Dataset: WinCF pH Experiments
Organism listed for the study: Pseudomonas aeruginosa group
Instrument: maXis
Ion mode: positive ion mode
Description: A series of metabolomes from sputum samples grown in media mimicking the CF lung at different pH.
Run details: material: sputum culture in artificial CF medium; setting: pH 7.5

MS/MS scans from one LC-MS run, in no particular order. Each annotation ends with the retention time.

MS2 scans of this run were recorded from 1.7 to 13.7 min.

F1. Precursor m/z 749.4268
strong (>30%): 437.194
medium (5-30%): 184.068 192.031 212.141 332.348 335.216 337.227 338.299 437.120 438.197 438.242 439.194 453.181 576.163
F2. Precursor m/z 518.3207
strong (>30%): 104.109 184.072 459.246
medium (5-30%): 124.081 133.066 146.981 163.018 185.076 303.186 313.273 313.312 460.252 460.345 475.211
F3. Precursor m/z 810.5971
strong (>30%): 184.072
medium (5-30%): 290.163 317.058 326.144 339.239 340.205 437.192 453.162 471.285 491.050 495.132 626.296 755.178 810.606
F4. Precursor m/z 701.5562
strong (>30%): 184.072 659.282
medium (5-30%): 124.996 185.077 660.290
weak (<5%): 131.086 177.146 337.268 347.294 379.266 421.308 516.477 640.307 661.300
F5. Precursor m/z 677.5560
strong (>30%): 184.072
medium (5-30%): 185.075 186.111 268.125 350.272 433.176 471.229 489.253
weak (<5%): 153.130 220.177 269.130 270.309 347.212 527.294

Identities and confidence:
F1 (749.4268): Formula only (level 4): C43H53FN8O3, [M+H]+. Observed at 5.8 min.
Annotated peaks: 437.194 C27H25N4O2+ | 437.120 C23H15N7O3+• | 335.216 C24H28F+ | 212.141 C7H19FN3O3+ | 184.068 C13H9F+•
F2 (518.3207): The ion is C24H50NNaO7P+. Class: Glycerophospholipids. Observed at 6.2 min.
Annotated peaks: 459.246 C21H41NaO7P+ loss of C3H9N | 313.312 C20H41O2+ | 313.273 C19H37O3+ | 146.981 C2H5NaO4P+
F3 (810.5971): Lipid: PC 38:4 (C46H84NO8P, [M+H]+). Observed at 5.9 min.
Annotated peaks: 810.606 C46H85NO8P+ precursor | 471.285 C25H44O6P+ | 184.072 C5H15NO4P+
F4 (701.5562): [M+H]+ of SM 34:2;O2, C39H77N2O6P (rule-based lipid annotation). Observed at 7.8 min.
Annotated peaks: 421.308 C22H46O5P+ | 347.294 C23H39O2+ | 184.072 C5H15NO4P+ | 131.086 C10H11+
F5 (677.5560): [M+H]+ of SM 32:0;O2, C37H77N2O6P (rule-based lipid annotation). Observed at 7.6 min.
Annotated peaks: 186.111 C9H16NO3+ | 184.072 C5H15NO4P+
